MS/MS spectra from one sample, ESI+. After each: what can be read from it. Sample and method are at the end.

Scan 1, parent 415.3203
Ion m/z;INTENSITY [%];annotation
95.085;5;C7H11+
107.086;4;C8H11+
109.101;5;C8H13+
119.085;28;C9H11+
126.022;14;
159.081;7;C11H11O+
173.096;10;C12H13O+
201.127;18;C14H17O+
215.143;4;C15H19O+
285.185;11;C19H25O2+
285.221;18;C20H29O+
379.300;6;C27H39O+ (2 H2O lost)
397.309;21;C27H41O2+ (H2O lost)
415.320;100;precursor
Assignment: Ion formula C27H43O3+; adduct and structure open. (p = 0.97). Elutes at 6.9 min.

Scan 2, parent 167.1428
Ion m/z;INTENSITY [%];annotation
55.055;33;C4H7+
67.054;16;C5H7+
69.070;66;C5H9+ (C6H10O lost)
81.070;35;C6H9+ (C5H10O lost)
83.086;61;C6H11+ (C5H8O lost)
93.070;41;C7H9+ (C4H10O lost)
95.085;29;C7H11+ (C4H8O lost)
97.065;29;C6H9O+ (C5H10 lost)
107.085;37;C8H11+ (C3H8O lost)
109.101;23;C8H13+ (C3H6O lost)
111.080;23;C7H11O+ (C4H8 lost)
121.101;22;C9H13+ (C2H6O lost)
149.132;89;C11H17+ (H2O lost)
167.143;100;precursor
Assignment: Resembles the [M+H-2H2O]+ spectrum of 12-Hydroxy lauric acid (O=C(O)CCCCCCCCCCCO, m/z 181.1587); the precursor differs by -CH2. 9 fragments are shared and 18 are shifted. Ion formula C11H19O+. Elutes at 7.0 min.

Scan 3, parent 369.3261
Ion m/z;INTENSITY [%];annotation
67.055;2;
69.070;2;
81.070;2;
130.065;6;C9H8N+
144.081;27;C10H10N+
156.080;3;
158.096;4;
169.089;3;
170.096;10;C12H12N+
184.112;6;C13H14N+
186.127;2;
340.300;25;C24H38N+ (CH3N lost)
352.300;100;C25H38N+ (NH3 lost)
369.326;20;precursor
Assignment: Ion formula C25H41N2+; adduct and structure open. Class: Indoles and derivatives. (p = 0.93). Elutes at 6.9 min.
Structure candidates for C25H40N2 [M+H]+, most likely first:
  CCCCCCCCCCCCCCC1NCCc2c1[nH]c1ccccc21 (in silico) (10%)
  CCCCCCCCCCCCC=CCNCCc1c[nH]c2ccccc12 (in silico) (7%)
  something else (83%)

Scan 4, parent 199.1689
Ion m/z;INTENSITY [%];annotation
55.055;64;C4H7+
57.070;37;C4H9+
69.070;100;C5H9+
71.086;21;C5H11+
81.070;40;C6H9+
83.086;100;C6H11+
93.070;22;C7H9+
95.085;29;C7H11+
97.065;21;C6H9O+
97.101;65;C7H13+
107.085;47;C8H11+ (C4H12O2 lost)
121.101;28;C9H13+ (C3H10O2 lost)
163.148;68;C12H19+ (2 H2O lost)
181.158;20;C12H21O+ (H2O lost)
Assignment: Ion formula C12H23O2+; adduct and structure open. (p = 1.00). Elutes at 7.0 min.
Structure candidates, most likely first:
  5-Dodecanolide, CCCCCCCC1CCCC(=O)O1 as [M+H]+ (30%)
  3-hydroxylauric acid, CCCCCCCCCC(O)CC(=O)O as [M+H-H2O]+ (3%)
  something else (67%)

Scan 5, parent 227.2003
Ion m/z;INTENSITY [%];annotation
55.055;38;C4H7+
57.070;57;C4H9+
69.070;100;C5H9+
71.086;37;C5H11+
81.070;47;C6H9+
83.086;67;C6H11+
93.070;33;C7H9+
95.085;58;C7H11+
97.101;57;C7H13+
107.085;34;C8H11+
109.101;43;C8H13+
121.101;47;C9H13+
135.117;67;
191.179;69;C14H23+ (2 H2O lost)
Assignment: Ion formula C14H27O2+; adduct and structure open. (p = 1.00). Elutes at 7.0 min.

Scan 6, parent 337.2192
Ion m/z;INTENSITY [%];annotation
55.055;5;C4H7+
69.070;3;
81.070;4;
97.011;15;C5H5S+
111.026;88;C6H7S+
125.042;4;
151.057;5;C9H11S+
167.089;100;C10H15S+
231.120;4;
249.131;9;C15H21OS+ (C5H12O lost)
267.141;12;C15H23O2S+ (C5H10 lost)
319.208;24;C20H31OS+ (H2O lost)
335.167;6;
337.221;17;precursor
Assignment: Tentative composition C20H33O2S+. (p = 0.78). Elutes at 7.0 min.

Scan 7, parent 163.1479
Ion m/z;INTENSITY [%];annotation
55.055;4;C4H7+
67.055;6;C5H7+ (C7H12 lost)
69.070;10;C5H9+ (C7H10 lost)
79.054;16;C6H7+ (C6H12 lost)
81.070;33;C6H9+ (C6H10 lost)
83.086;8;C6H11+ (C6H8 lost)
91.054;3;C7H7+ (C5H12 lost)
93.070;39;C7H9+ (C5H10 lost)
95.085;29;C7H11+ (C5H8 lost)
107.085;69;C8H11+ (C4H8 lost)
109.101;2;
121.101;46;C9H13+ (C3H6 lost)
135.117;13;C10H15+ (C2H4 lost)
163.148;100;precursor
Assignment: Ion formula C12H19+; adduct and structure open. Possibly formed in the source. (p = 1.00). Elutes at 7.0 min.

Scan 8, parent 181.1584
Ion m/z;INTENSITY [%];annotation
55.055;18;C4H7+
67.055;26;C5H7+
69.034;20;C4H5O+
69.070;22;C5H9+
79.054;12;C6H7+
81.070;99;C6H9+
83.086;48;C6H11+ (C6H10O lost)
93.070;23;C7H9+ (C5H12O lost)
95.085;41;C7H11+ (C5H10O lost)
97.101;15;C7H13+ (C5H8O lost)
107.085;39;C8H11+ (C4H10O lost)
121.101;44;C9H13+ (C3H8O lost)
163.148;65;C12H19+ (H2O lost)
181.159;100;precursor
Assignment: Ion formula C12H21O+; adduct and structure open. (p = 1.00). Elutes at 6.9 min.

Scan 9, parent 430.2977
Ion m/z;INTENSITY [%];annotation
56.050;40;C3H6N+
69.070;3;
74.024;46;C2H4NO2+
75.027;27;C3H7S+
85.029;2;
95.085;2;
102.055;7;C4H8NO2+
131.016;2;
148.042;2;
149.027;20;C5H9O3S+
150.058;3;
166.053;100;C5H12NO3S+
320.294;12;C21H38NO+
366.300;92;C22H40NO3+ (CH4OS lost)
Assignment: C23H44NO4S+; most likely C23H43NO4S as [M+H]+. No structure assigned. Class: Carboxylic acids and derivatives. (p = 0.99). Elutes at 7.0 min.

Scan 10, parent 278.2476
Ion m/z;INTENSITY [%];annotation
67.055;61;C5H7+
81.070;100;C6H9+
93.070;39;C7H9+
95.085;88;C7H11+
107.086;29;C8H11+
109.101;60;C8H13+
121.101;36;C9H13+
123.117;39;C9H15+
135.117;31;C10H15+
149.132;26;C11H17+
163.148;22;C12H19+
243.211;40;C18H27+ (H2O + NH3 lost)
261.221;72;C18H29O+ (NH3 lost)
278.248;51;precursor
Assignment: Ion formula C18H32NO+; adduct and structure open. Class: Fatty Acyls. (p = 0.98). Elutes at 6.9 min.

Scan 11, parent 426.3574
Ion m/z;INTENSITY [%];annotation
57.070;1;
60.081;12;C3H10N+
69.070;2;
81.070;1;
83.086;1;
85.028;100;C4H5O2+
95.085;1;
97.101;1;
144.102;3;
265.252;1;
367.283;2;
426.357;29;precursor
Assignment: Ion formula C25H48NO4+; adduct and structure open. Class: Fatty Acyls. (p = 1.00). Elutes at 7.0 min.

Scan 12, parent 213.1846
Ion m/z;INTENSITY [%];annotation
55.055;51;C4H7+
57.070;52;C4H9+
69.070;100;C5H9+
71.086;35;C5H11+
81.070;58;C6H9+
83.086;79;C6H11+
93.070;38;C7H9+
95.085;69;C7H11+
97.065;35;C6H9O+
97.101;91;C7H13+
107.085;48;C8H11+
121.101;71;
135.117;43;C10H15+ (C3H10O2 lost)
177.164;85;C13H21+ (2 H2O lost)
Assignment: Ion formula C13H25O2+; adduct and structure open. (p = 1.00). Elutes at 7.0 min.
Structure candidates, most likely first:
  13-Hydroxytridecanoic acid, O=C(O)CCCCCCCCCCCCO as [M+H-H2O]+ (4%)
  delta-Tridecalactone, CCCCCCCCC1CCCC(=O)O1 as [M+H]+ (4%)
  8-hydroxytridecanoic acid, CCCCCC(O)CCCCCCC(=O)O as [M+H-H2O]+ (3%)
  something else (89%)

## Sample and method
Source given for the study: environmental samples
Instrument: Q Exactive
Method: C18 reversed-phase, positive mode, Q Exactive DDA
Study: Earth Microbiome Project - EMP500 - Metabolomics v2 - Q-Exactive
